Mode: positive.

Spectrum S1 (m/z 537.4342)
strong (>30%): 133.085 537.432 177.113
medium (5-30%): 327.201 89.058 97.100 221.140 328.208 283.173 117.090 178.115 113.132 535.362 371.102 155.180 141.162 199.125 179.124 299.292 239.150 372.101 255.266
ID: Likely formula C29H60O8 ([M+H]+, ion C29H61O8+). Class: Organooxygen compounds. Elutes at 7.7 min.
Peaks:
- 537.432 = C29H61O8+ precursor
- 327.201 = C14H31O8+
- 299.292 = C19H39O2+
- 283.173 = C12H27O7+
- 255.266 = C17H35O+
- 239.150 = C10H23O6+
- 155.180 = C11H23+
- 117.090 = C6H13O2+
- 113.132 = C8H17+
- 97.100 = C7H13+
Chance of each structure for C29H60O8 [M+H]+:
- 0.29 CCCCCCCCCCCCCCCOCCOCCOCCOCCOCCOCCOCCO
- 0.71 not listed

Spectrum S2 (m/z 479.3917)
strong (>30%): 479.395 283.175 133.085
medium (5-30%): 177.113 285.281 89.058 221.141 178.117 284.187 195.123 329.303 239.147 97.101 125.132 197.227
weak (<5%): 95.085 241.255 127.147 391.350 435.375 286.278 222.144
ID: Likely formula C26H54O7 ([M+H]+, ion C26H55O7+). Class: Organooxygen compounds. Elutes at 7.4 min.
Peaks:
- 479.395 = C26H55O7+ precursor
- 329.303 = C20H41O3+
- 285.281 = C18H37O2+
- 283.175 = C12H27O7+
- 239.147 = C10H23O6+
- 197.227 = C14H29+
- 195.123 = C8H19O5+
- 127.147 = C9H19+
- 125.132 = C9H17+
- 97.101 = C7H13+
- 95.085 = C7H11+
Chance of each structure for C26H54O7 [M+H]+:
- 0.19 3,6,9,12,15,18-Hexaoxadotriacontan-1-ol, CCCCCCCCCCCCCCOCCOCCOCCOCCOCCOCCO
- 0.81 not listed

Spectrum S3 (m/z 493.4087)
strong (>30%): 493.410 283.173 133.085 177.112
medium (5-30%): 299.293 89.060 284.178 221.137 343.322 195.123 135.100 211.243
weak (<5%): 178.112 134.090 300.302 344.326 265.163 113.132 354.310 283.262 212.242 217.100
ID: Likely formula C27H56O7 ([M+H]+, ion C27H57O7+). Class: Organooxygen compounds. Elutes at 7.7 min.
Peaks:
- 493.410 = C27H57O7+ precursor
- 343.322 = C21H43O3+
- 299.293 = C19H39O2+
- 283.173 = C12H27O7+
- 265.163 = C12H25O6+
- 211.243 = C15H31+
- 195.123 = C8H19O5+
- 135.100 = C6H15O3+
- 113.132 = C8H17+
Chance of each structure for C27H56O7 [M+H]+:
- 0.45 CCCCCCCCCCCCCCCOCCOCCOCCOCCOCCOCCO
- 0.04 CC(C)CCCC(C)CCCC(C)CCOCCOCCOCCOCCOCCOCCO
- 0.51 not listed

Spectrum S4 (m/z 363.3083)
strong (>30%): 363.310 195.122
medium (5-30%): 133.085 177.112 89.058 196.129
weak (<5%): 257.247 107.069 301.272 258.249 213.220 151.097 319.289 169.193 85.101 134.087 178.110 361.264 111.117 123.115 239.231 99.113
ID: Tentative: 3,6,9,12-Tetraoxatetracosan-1-ol (C20H42O5, [M+H]+), C(CCCCCCCC)CCCOCCOCCOCCOCCO, or a close isomer. The spectrum does not place double bonds or branches. Elutes at 6.7 min.
Peaks:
- 363.310 = C20H43O5+ precursor
- 301.272 = C18H37O3+ (loss of C2H6O2)
- 257.247 = C16H33O2+
- 213.220 = C14H29O+
- 195.122 = C8H19O5+
- 151.097 = C6H15O4+

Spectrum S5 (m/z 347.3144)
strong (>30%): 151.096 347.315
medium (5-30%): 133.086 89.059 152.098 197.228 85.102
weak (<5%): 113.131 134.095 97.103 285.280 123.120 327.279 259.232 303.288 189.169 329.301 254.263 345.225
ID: Likely formula C20H42O4 ([M+H]+, ion C20H43O4+). Class: Organooxygen compounds. Elutes at 7.4 min.
Peaks:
- 347.315 = C20H43O4+ precursor
- 151.096 = C6H15O4+
- 85.102 = C6H13+
Chance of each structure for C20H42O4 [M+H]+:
- 0.60 2-[2-(2-tetradecoxyethoxy)ethoxy]ethanol, CCCCCCCCCCCCCCOCCOCCOCCO
- 0.40 not listed

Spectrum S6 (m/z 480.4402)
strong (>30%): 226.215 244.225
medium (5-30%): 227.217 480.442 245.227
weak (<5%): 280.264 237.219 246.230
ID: Composition C30H58NO3+; not identified further. Elutes at 9.3 min.
Peaks:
- 480.442 = C30H58NO3+ precursor
- 244.225 = C14H30NO2+
- 226.215 = C14H28NO+

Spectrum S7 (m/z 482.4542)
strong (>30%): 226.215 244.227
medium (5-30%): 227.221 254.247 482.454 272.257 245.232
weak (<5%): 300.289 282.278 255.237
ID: Likely formula C30H59NO3 ([M+H]+, ion C30H60NO3+). Class: Fatty Acyls. Elutes at 9.7 min.
Peaks:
- 482.454 = C30H60NO3+ precursor
- 300.289 = C18H38NO2+
- 282.278 = C18H36NO+
- 272.257 = C16H34NO2+
- 254.247 = C16H32NO+
- 244.227 = C14H30NO2+
- 226.215 = C14H28NO+
Chance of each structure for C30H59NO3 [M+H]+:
- 0.16 CCCCCCCCCCCCCCCC(=O)OCCNC(=O)CCCCCCCCCCC (in silico)
- 0.84 not listed

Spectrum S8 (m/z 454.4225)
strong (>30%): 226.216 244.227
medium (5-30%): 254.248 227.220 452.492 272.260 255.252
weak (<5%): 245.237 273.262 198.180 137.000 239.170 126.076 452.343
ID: Likely formula C28H55NO3 ([M+H]+, ion C28H56NO3+). Class: Fatty Acyls. Elutes at 9.2 min.
Peaks:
- 272.260 = C16H34NO2+
- 254.248 = C16H32NO+
- 244.227 = C14H30NO2+
- 226.216 = C14H28NO+
Chance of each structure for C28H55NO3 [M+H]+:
- 0.16 CCCCCCCCCCCCCC(=O)OCCNC(=O)CCCCCCCCCCC (in silico)
- 0.04 N-dodecanoyl-N-(2-hydroxyethyl)tetradecanamide, CCCCCCCCCCCCCC(=O)N(CCO)C(=O)CCCCCCCCCCC
- 0.80 not listed

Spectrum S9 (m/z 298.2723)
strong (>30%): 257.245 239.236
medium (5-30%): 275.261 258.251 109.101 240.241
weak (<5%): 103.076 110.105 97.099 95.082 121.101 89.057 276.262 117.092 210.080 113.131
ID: Composition C18H36NO2+; not identified further. Elutes at 7.7 min.
Peaks:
- 257.245 = C16H33O2+ (loss of C2H3N)
- 239.236 = C16H31O+ (loss of C2H5NO)
- 109.101 = C8H13+

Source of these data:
Species: Homo sapiens
Instrument: maXis
Preparation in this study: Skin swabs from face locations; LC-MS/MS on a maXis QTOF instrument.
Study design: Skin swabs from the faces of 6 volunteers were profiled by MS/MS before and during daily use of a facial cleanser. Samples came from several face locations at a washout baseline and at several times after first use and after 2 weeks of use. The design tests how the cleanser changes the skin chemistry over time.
Treatment: Colgate facial cleanser
Time: day 1, 4 hours after first use
Material: facial skin swab
Title: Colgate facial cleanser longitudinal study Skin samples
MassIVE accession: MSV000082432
